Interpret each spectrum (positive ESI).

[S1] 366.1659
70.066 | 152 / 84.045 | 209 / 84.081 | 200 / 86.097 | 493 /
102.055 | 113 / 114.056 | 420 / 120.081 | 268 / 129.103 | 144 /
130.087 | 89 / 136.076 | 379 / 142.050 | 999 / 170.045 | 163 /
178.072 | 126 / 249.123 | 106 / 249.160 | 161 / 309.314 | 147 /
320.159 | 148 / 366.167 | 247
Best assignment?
Likely formula C17H23N3O6 ([M+H]+, ion C17H24N3O6+). Estimated probability 0.79. Retention 1.2 min.
Peaks:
366.167 = C17H24N3O6+ precursor
249.160 = C14H21N2O2+
178.072 = C6H12NO5+
170.045 = C7H8NO4+
142.050 = C6H8NO3+
136.076 = C8H10NO+
130.087 = C6H12NO2+
129.103 = C6H13N2O+
120.081 = C8H10N+
114.056 = C5H8NO2+
102.055 = C4H8NO2+
86.097 = C5H12N+
84.081 = C5H10N+
84.045 = C4H6NO+
70.066 = C4H8N+

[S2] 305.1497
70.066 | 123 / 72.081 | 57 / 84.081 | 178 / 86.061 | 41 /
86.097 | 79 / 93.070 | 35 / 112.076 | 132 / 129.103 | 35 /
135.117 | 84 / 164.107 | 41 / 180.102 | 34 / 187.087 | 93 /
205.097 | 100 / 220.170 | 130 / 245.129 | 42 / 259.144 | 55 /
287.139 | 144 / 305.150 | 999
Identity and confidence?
The ion is C16H21N2O4+. Estimated probability 0.98. Retention 2.1 min.
Peaks:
305.150 = C16H21N2O4+ precursor
287.139 = C16H19N2O3+ (loss of H2O)
259.144 = C15H19N2O2+ (loss of CH2O2)
245.129 = C14H17N2O2+ (loss of C2H4O2)
205.097 = C11H13N2O2+
187.087 = C11H11N2O+
180.102 = C10H14NO2+
164.107 = C10H14NO+
135.117 = C10H15+
129.103 = C6H13N2O+
112.076 = C6H10NO+
93.070 = C7H9+
86.097 = C5H12N+
86.061 = C4H8NO+
84.081 = C5H10N+
72.081 = C4H10N+
70.066 = C4H8N+

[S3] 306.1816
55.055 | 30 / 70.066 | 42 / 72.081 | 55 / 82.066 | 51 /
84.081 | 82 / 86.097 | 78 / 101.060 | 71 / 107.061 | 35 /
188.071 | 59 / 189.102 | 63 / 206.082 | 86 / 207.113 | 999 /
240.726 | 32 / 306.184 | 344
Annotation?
Formula C16H23N3O3 ([M+H]+), rings plus double bonds: 7. No structure assigned. Retention 1.4 min.
Peaks:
306.184 = C16H24N3O3+ precursor
207.113 = C11H15N2O2+ (loss of C5H9NO)
206.082 = C11H12NO3+
189.102 = C11H13N2O+
188.071 = C11H10NO2+
101.060 = C5H9O2+
86.097 = C5H12N+
84.081 = C5H10N+
82.066 = C5H8N+
72.081 = C4H10N+
70.066 = C4H8N+

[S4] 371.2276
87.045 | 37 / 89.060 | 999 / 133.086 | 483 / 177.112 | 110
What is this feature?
The ion is C16H35O9+. Class: Organooxygen compounds. Estimated probability 0.99. Retention 2.4 min.
Peaks:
177.112 = C8H17O4+
133.086 = C6H13O3+
89.060 = C4H9O2+

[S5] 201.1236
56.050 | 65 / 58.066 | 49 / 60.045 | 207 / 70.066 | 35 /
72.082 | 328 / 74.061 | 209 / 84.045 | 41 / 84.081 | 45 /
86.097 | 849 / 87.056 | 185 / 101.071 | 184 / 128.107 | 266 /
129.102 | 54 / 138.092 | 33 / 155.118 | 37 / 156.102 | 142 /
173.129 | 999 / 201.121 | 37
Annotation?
The ion is C9H17N2O3+. Class: Carboxylic acids and derivatives. Estimated probability 1.00. Retention 2.0 min.
Peaks:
173.129 = C8H17N2O2+ (loss of CO)
156.102 = C8H14NO2+ (loss of CH3NO)
129.102 = C6H13N2O+ (loss of C3H4O2)
128.107 = C7H14NO+ (loss of C2H3NO2)
101.071 = C4H9N2O+
87.056 = C3H7N2O+
86.097 = C5H12N+
84.081 = C5H10N+
84.045 = C4H6NO+
74.061 = C3H8NO+
72.082 = C4H10N+
60.045 = C2H6NO+
58.066 = C3H8N+
56.050 = C3H6N+

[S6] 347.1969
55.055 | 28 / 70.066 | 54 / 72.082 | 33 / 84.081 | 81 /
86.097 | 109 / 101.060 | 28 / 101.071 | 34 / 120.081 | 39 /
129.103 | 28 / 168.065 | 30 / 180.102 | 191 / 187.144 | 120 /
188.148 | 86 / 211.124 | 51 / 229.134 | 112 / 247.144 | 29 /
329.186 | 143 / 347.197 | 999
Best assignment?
Formula only (level 4): C19H26N2O4, [M+H]+. Retention 2.4 min.
Peaks:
347.197 = C19H27N2O4+ precursor
329.186 = C19H25N2O3+ (loss of H2O)
247.144 = C14H19N2O2+
229.134 = C14H17N2O+
211.124 = C14H15N2+
187.144 = C9H19N2O2+
180.102 = C10H14NO2+
168.065 = C8H10NO3+
129.103 = C6H13N2O+
120.081 = C8H10N+
101.071 = C4H9N2O+
101.060 = C5H9O2+
86.097 = C5H12N+
84.081 = C5H10N+
72.082 = C4H10N+
70.066 = C4H8N+
55.055 = C4H7+

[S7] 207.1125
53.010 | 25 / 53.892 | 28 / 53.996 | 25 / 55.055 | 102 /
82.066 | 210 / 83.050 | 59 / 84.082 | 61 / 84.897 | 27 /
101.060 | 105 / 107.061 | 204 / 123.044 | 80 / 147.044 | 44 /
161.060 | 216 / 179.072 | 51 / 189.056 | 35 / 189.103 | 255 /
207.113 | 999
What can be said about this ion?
The ion is C11H15N2O2+. Estimated probability 0.97. Retention 1.5 min.
Peaks:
207.113 = C11H15N2O2+ precursor
189.103 = C11H13N2O+ (loss of H2O)
161.060 = C10H9O2+ (loss of CH6N2)
147.044 = C9H7O2+ (loss of C2H8N2)
123.044 = C7H7O2+ (loss of C4H8N2)
107.061 = C6H7N2+
101.060 = C5H9O2+
84.082 = C5H10N+
83.050 = C5H7O+
82.066 = C5H8N+
55.055 = C4H7+

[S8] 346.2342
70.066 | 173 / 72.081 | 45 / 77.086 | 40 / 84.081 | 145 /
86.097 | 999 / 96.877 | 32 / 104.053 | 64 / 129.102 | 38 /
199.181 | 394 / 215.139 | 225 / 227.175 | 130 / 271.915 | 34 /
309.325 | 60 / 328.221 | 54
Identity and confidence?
Likely formula C16H31N3O5 ([M+H]+, ion C16H32N3O5+). Class: Polypeptides. Estimated probability 0.96. Retention 1.8 min.
Peaks:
227.175 = C12H23N2O2+
215.139 = C10H19N2O3+
199.181 = C11H23N2O+
86.097 = C5H12N+
84.081 = C5H10N+
72.081 = C4H10N+
70.066 = C4H8N+

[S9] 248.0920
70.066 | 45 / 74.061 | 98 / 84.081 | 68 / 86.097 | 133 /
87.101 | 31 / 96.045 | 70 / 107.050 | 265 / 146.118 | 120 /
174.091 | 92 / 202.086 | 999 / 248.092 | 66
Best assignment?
Tentative composition C13H14NO4+. Estimated probability 0.78. Retention 2.0 min.
Peaks:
248.092 = C13H14NO4+ precursor
202.086 = C12H12NO2+ (loss of CH2O2)
174.091 = C11H12NO+ (loss of C2H2O3)
107.050 = C7H7O+
96.045 = C5H6NO+
84.081 = C5H10N+
74.061 = C3H8NO+
70.066 = C4H8N+

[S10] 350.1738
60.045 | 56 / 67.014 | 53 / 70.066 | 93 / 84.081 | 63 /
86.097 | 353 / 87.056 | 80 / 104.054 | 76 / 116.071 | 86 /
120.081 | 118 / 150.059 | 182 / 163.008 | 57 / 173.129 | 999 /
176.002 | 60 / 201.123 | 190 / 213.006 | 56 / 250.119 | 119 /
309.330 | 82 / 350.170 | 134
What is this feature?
Likely formula C14H27N3O5S ([M+H]+, ion C14H28N3O5S+). Class: Carboxylic acids and derivatives. Estimated probability 0.95. Retention 1.8 min.
Peaks:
250.119 = C12H16N3O3+
201.123 = C9H17N2O3+
176.002 = C5H6NO4S+
173.129 = C8H17N2O2+
150.059 = C5H12NO2S+
120.081 = C8H10N+
116.071 = C5H10NO2+
104.054 = C4H10NS+
87.056 = C3H7N2O+
86.097 = C5H12N+
84.081 = C5H10N+
70.066 = C4H8N+
60.045 = C2H6NO+
Ranked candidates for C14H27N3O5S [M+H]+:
Ser-Ile-Met, CCC(C)C(NC(=O)C(N)CO)C(=O)NC(CCSC)C(=O)O (0.11)
Ser-Leu-Met, CSCCC(NC(=O)C(CC(C)C)NC(=O)C(N)CO)C(=O)O (0.06)
something else (0.83)

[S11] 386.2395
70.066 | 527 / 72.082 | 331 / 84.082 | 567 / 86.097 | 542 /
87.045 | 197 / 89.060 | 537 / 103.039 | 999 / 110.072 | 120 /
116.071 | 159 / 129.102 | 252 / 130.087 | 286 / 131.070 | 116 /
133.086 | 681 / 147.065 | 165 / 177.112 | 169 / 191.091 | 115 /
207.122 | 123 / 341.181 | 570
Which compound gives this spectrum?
The ion is C16H36NO9+. Estimated probability 0.96. Retention 2.2 min.
Peaks:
341.181 = C14H29O9+ (loss of C2H7N)
191.091 = C8H15O5+
177.112 = C8H17O4+
147.065 = C6H11O4+
133.086 = C6H13O3+
131.070 = C6H11O3+
103.039 = C4H7O3+
89.060 = C4H9O2+
87.045 = C4H7O2+

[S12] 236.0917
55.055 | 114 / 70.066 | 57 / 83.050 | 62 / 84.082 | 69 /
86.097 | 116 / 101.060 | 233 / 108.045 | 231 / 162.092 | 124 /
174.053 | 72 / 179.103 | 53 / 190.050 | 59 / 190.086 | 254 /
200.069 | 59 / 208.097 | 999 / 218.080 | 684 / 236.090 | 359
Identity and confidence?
The ion is C12H14NO4+. Estimated probability 0.99. Retention 1.7 min.
Peaks:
236.090 = C12H14NO4+ precursor
208.097 = C11H14NO3+ (loss of CO)
190.086 = C11H12NO2+ (loss of CH2O2)
190.050 = C10H8NO3+ (loss of C2H6O)
162.092 = C10H12NO+ (loss of C2H2O3)
108.045 = C6H6NO+
101.060 = C5H9O2+
84.082 = C5H10N+
83.050 = C5H7O+
70.066 = C4H8N+
55.055 = C4H7+

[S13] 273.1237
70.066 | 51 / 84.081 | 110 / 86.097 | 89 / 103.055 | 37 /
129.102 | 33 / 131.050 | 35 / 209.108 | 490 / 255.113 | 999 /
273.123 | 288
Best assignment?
Likely formula C15H16N2O3 ([M+H]+, ion C15H17N2O3+). Estimated probability 0.76. Retention 2.3 min.
Peaks:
273.123 = C15H17N2O3+ precursor
255.113 = C15H15N2O2+ (loss of H2O)
209.108 = C14H13N2+ (loss of CH2O2 + H2O)
86.097 = C5H12N+
84.081 = C5H10N+
70.066 = C4H8N+

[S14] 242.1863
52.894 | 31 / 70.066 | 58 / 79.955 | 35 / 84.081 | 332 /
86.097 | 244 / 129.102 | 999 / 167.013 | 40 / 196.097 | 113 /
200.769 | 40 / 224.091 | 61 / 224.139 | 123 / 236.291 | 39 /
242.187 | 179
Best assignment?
The ion is C12H24N3O2+. Class: Carboxylic acids and derivatives. Estimated probability 0.98. Retention 1.6 min.
Peaks:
242.187 = C12H24N3O2+ precursor
129.102 = C6H13N2O+
86.097 = C5H12N+
84.081 = C5H10N+
70.066 = C4H8N+
Ranked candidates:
isoleucyl-lysine, CCC(C)C(N)C(=O)NC(CCCCN)C(=O)O as [M+H-H2O]+ (0.09)
3-(4-aminobutyl)-6-(2-methylpropyl)piperazine-2,5-dione, CC(C)CC1NC(=O)C(CCCCN)NC1=O as [M+H]+ (0.08)
something else (0.83)

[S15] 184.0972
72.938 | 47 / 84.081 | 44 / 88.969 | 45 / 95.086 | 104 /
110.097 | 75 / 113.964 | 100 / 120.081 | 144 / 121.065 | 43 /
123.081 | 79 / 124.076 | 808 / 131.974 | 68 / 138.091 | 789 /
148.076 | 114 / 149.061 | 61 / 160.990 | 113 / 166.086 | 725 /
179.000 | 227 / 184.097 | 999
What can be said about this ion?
Likely formula C9H13NO3 ([M+H]+, ion C9H14NO3+). Estimated probability 0.84. Retention 1.3 min.
Peaks:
184.097 = C9H14NO3+ precursor
166.086 = C9H12NO2+ (loss of H2O)
149.061 = C9H9O2+ (loss of H2O + NH3)
148.076 = C9H10NO+ (loss of 2 H2O)
138.091 = C8H12NO+ (loss of CH2O2)
124.076 = C7H10NO+ (loss of C2H4O2)
123.081 = C8H11O+ (loss of CH3NO2)
121.065 = C8H9O+ (loss of CH5NO2)
120.081 = C8H10N+ (loss of CH2O2 + H2O)
110.097 = C7H12N+ (loss of C2H2O3)
95.086 = C7H11+ (loss of C2H3NO3)
84.081 = C5H10N+

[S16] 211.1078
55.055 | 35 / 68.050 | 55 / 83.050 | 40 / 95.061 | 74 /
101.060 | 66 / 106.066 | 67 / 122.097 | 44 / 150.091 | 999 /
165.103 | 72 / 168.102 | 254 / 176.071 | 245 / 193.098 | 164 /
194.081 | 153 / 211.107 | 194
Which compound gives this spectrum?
Likely formula C10H14N2O3 ([M+H]+, ion C10H15N2O3+). Estimated probability 0.97. Retention 1.8 min.
Peaks:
211.107 = C10H15N2O3+ precursor
194.081 = C10H12NO3+ (loss of NH3)
193.098 = C10H13N2O2+ (loss of H2O)
176.071 = C10H10NO2+ (loss of H2O + NH3)
168.102 = C9H14NO2+ (loss of HNCO)
165.103 = C9H13N2O+ (loss of CH2O2)
150.091 = C9H12NO+ (loss of CH3NO2)
122.097 = C8H12N+ (loss of C2H3NO3)
106.066 = C7H8N+
101.060 = C5H9O2+
95.061 = C5H7N2+
83.050 = C5H7O+
68.050 = C4H6N+
Ranked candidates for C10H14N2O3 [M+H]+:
NC(=O)c1ccn(CCCCC(=O)O)c1 (in silico) (0.10)
something else (0.90)

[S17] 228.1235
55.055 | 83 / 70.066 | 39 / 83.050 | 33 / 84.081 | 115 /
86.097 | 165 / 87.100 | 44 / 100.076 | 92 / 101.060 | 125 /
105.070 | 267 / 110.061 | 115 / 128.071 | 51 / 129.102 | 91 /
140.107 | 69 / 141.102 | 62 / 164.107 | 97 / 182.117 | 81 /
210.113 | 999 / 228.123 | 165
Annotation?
Likely formula C11H17NO4 ([M+H]+, ion C11H18NO4+). Estimated probability 0.91. Retention 1.3 min.
Peaks:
228.123 = C11H18NO4+ precursor
210.113 = C11H16NO3+ (loss of H2O)
164.107 = C10H14NO+ (loss of CH2O2 + H2O)
140.107 = C8H14NO+ (loss of C3H4O3)
128.071 = C6H10NO2+
110.061 = C6H8NO+
105.070 = C8H9+
101.060 = C5H9O2+
100.076 = C5H10NO+
86.097 = C5H12N+
84.081 = C5H10N+
55.055 = C4H7+

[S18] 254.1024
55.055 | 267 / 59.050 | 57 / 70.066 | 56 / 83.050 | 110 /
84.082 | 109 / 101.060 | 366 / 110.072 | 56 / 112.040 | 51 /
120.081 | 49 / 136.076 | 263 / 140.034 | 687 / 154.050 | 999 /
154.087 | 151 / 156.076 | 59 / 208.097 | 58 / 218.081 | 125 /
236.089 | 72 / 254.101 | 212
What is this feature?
The ion is C12H16NO5+. Estimated probability 0.99. Retention 1.1 min.
Peaks:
254.101 = C12H16NO5+ precursor
218.081 = C12H12NO3+ (loss of 2 H2O)
208.097 = C11H14NO3+ (loss of CH2O2)
154.087 = C8H12NO2+
154.050 = C7H8NO3+
140.034 = C6H6NO3+
136.076 = C8H10NO+
120.081 = C8H10N+
112.040 = C5H6NO2+
101.060 = C5H9O2+
84.082 = C5H10N+
83.050 = C5H7O+
70.066 = C4H8N+
59.050 = C3H7O+
55.055 = C4H7+

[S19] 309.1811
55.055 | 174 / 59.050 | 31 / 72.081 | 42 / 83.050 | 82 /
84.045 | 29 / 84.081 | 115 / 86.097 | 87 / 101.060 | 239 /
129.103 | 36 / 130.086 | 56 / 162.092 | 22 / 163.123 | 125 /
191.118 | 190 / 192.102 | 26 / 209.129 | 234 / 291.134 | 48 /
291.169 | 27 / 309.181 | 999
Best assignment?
The ion is C16H25N2O4+. Estimated probability 0.98. Retention 1.2 min.
Peaks:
309.181 = C16H25N2O4+ precursor
209.129 = C11H17N2O2+
192.102 = C11H14NO2+
191.118 = C11H15N2O+
163.123 = C10H15N2+
162.092 = C10H12NO+
130.086 = C6H12NO2+
129.103 = C6H13N2O+
101.060 = C5H9O2+
86.097 = C5H12N+
84.081 = C5H10N+
84.045 = C4H6NO+
83.050 = C5H7O+
72.081 = C4H10N+
59.050 = C3H7O+
55.055 = C4H7+

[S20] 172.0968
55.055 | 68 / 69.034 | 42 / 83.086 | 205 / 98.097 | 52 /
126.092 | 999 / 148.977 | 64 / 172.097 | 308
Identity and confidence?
Likely formula C8H13NO3 ([M+H]+, ion C8H14NO3+). Estimated probability 0.96. Retention 1.9 min.
Peaks:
172.097 = C8H14NO3+ precursor
126.092 = C7H12NO+ (loss of CH2O2)
98.097 = C6H12N+ (loss of C2H2O3)
83.086 = C6H11+ (loss of C2H3NO3)
69.034 = C4H5O+
55.055 = C4H7+

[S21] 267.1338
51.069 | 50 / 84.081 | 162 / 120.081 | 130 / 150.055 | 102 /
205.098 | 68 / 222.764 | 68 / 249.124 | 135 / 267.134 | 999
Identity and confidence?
The ion is C13H19N2O4+. Another ion of the same compound would help confirm this. Estimated probability 0.95. Retention 1.6 min.
Peaks:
267.134 = C13H19N2O4+ precursor
249.124 = C13H17N2O3+ (loss of H2O)
205.098 = C11H13N2O2+ (loss of C2H6O2)
150.055 = C8H8NO2+
120.081 = C8H10N+
84.081 = C5H10N+

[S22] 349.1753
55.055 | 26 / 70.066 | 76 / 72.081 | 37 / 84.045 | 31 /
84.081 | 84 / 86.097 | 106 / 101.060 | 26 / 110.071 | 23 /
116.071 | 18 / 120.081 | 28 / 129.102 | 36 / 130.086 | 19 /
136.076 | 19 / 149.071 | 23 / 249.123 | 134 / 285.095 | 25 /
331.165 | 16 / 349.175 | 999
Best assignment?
The ion is C18H25N2O5+. Class: Carboxylic acids and derivatives. Estimated probability 0.93. Retention 2.3 min.
Peaks:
349.175 = C18H25N2O5+ precursor
249.123 = C13H17N2O3+
149.071 = C8H9N2O+
136.076 = C8H10NO+
130.086 = C6H12NO2+
129.102 = C6H13N2O+
120.081 = C8H10N+
116.071 = C5H10NO2+
101.060 = C5H9O2+
86.097 = C5H12N+
84.081 = C5H10N+
84.045 = C4H6NO+
72.081 = C4H10N+
70.066 = C4H8N+
55.055 = C4H7+

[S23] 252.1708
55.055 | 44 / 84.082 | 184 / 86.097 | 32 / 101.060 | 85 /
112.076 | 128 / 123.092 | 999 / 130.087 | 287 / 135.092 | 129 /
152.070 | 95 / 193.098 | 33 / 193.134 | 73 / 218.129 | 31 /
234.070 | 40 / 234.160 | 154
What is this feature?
The ion is C13H22N3O2+. Estimated probability 0.90. Retention 1.1 min.
Peaks:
234.160 = C13H20N3O+ (loss of H2O)
193.134 = C11H17N2O+ (loss of C2H5NO)
152.070 = C8H10NO2+
135.092 = C8H11N2+
130.087 = C6H12NO2+
123.092 = C7H11N2+
112.076 = C6H10NO+
101.060 = C5H9O2+
84.082 = C5H10N+
55.055 = C4H7+

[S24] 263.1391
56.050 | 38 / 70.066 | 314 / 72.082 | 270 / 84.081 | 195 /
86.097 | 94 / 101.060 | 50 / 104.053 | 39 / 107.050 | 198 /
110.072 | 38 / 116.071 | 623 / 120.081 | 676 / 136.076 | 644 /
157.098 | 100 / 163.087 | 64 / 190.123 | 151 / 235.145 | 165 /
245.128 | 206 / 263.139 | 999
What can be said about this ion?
The ion is C14H19N2O3+. Class: Carboxylic acids and derivatives. Estimated probability 0.99. Retention 2.2 min.
Peaks:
263.139 = C14H19N2O3+ precursor
245.128 = C14H17N2O2+ (loss of H2O)
235.145 = C13H19N2O2+ (loss of CO)
190.123 = C12H16NO+ (loss of C2H3NO2)
163.087 = C9H11N2O+
157.098 = C7H13N2O2+
136.076 = C8H10NO+
120.081 = C8H10N+
116.071 = C5H10NO2+
107.050 = C7H7O+
101.060 = C5H9O2+
86.097 = C5H12N+
84.081 = C5H10N+
72.082 = C4H10N+
70.066 = C4H8N+
56.050 = C3H6N+

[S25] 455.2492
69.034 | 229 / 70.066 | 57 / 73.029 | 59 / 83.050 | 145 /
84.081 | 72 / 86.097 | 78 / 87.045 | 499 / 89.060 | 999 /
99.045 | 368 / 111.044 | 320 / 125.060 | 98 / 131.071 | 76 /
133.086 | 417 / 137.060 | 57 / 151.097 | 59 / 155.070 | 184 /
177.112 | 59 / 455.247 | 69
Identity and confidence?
The ion is C20H39O11+. Estimated probability 0.94. Retention 2.4 min.
Peaks:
455.247 = C20H39O11+ precursor
177.112 = C8H17O4+
155.070 = C8H11O3+
151.097 = C6H15O4+
137.060 = C8H9O2+
133.086 = C6H13O3+
131.071 = C6H11O3+
125.060 = C7H9O2+
111.044 = C6H7O2+
99.045 = C5H7O2+
89.060 = C4H9O2+
87.045 = C4H7O2+
83.050 = C5H7O+
73.029 = C3H5O2+
69.034 = C4H5O+

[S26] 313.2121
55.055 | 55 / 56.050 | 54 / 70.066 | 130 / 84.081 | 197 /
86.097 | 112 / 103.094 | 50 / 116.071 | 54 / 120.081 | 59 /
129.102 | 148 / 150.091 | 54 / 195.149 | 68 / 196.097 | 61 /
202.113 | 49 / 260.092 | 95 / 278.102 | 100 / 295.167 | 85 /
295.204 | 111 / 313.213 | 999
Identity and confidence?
The ion is C16H29N2O4+. Estimated probability 0.91. Retention 1.9 min.
Peaks:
313.213 = C16H29N2O4+ precursor
196.097 = C10H14NO3+
150.091 = C9H12NO+
129.102 = C6H13N2O+
120.081 = C8H10N+
116.071 = C5H10NO2+
86.097 = C5H12N+
84.081 = C5H10N+
70.066 = C4H8N+
56.050 = C3H6N+
55.055 = C4H7+

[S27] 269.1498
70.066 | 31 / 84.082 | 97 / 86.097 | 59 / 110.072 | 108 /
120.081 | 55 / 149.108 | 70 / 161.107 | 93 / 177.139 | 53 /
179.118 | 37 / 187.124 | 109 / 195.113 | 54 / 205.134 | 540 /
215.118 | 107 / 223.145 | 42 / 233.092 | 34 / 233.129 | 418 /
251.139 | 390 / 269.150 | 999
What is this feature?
Likely formula C13H20N2O4 ([M+H]+, ion C13H21N2O4+). Estimated probability 0.75. Retention 2.1 min.
Peaks:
269.150 = C13H21N2O4+ precursor
251.139 = C13H19N2O3+ (loss of H2O)
233.129 = C13H17N2O2+ (loss of 2 H2O)
223.145 = C12H19N2O2+ (loss of CH2O2)
215.118 = C13H15N2O+ (loss of 3 H2O)
205.134 = C12H17N2O+ (loss of CH2O2 + H2O)
195.113 = C10H15N2O2+ (loss of C3H6O2)
187.124 = C12H15N2+ (loss of CH6O4)
179.118 = C10H15N2O+ (loss of C3H6O3)
177.139 = C11H17N2+ (loss of C2H4O4)
161.107 = C10H13N2+
149.108 = C9H13N2+
120.081 = C8H10N+
86.097 = C5H12N+
84.082 = C5H10N+
70.066 = C4H8N+

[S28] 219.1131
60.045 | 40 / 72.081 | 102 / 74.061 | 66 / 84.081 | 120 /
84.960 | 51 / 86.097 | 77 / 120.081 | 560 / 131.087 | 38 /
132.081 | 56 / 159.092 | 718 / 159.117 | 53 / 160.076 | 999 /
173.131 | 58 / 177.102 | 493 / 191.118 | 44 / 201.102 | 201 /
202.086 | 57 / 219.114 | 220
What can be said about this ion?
The ion is C12H15N2O2+. Estimated probability 1.00. Retention 2.3 min.
Peaks:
219.114 = C12H15N2O2+ precursor
202.086 = C12H12NO2+ (loss of NH3)
201.102 = C12H13N2O+ (loss of H2O)
191.118 = C11H15N2O+ (loss of CO)
177.102 = C10H13N2O+ (loss of C2H2O)
160.076 = C10H10NO+ (loss of C2H5NO)
159.092 = C10H11N2+ (loss of C2H4O2)
132.081 = C9H10N+ (loss of C3H5NO2)
120.081 = C8H10N+ (loss of C4H5NO2)
84.081 = C5H10N+
74.061 = C3H8NO+
72.081 = C4H10N+

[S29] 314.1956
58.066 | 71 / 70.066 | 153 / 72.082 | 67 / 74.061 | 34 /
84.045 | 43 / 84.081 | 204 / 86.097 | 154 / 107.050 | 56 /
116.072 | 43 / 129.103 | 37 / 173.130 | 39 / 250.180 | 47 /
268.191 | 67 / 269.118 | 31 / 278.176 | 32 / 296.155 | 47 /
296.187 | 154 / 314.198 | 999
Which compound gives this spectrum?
The ion is C16H28NO5+. Estimated probability 1.00. Retention 2.0 min.
Peaks:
314.198 = C16H28NO5+ precursor
296.187 = C16H26NO4+ (loss of H2O)
278.176 = C16H24NO3+ (loss of 2 H2O)
268.191 = C15H26NO3+ (loss of CH2O2)
250.180 = C15H24NO2+ (loss of CH2O2 + H2O)
116.072 = C5H10NO2+
107.050 = C7H7O+
86.097 = C5H12N+
84.081 = C5H10N+
84.045 = C4H6NO+
74.061 = C3H8NO+
72.082 = C4H10N+
70.066 = C4H8N+
58.066 = C3H8N+

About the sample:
Organism or sample type: Homo sapiens
Instrument: Q Exactive
Time: visit T2
Extract: methanol-water (1:1)
Method: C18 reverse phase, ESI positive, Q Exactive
Treatment: anti-inflammatory diet
Clinical group: rheumatoid arthritis
Material: feces
Dataset: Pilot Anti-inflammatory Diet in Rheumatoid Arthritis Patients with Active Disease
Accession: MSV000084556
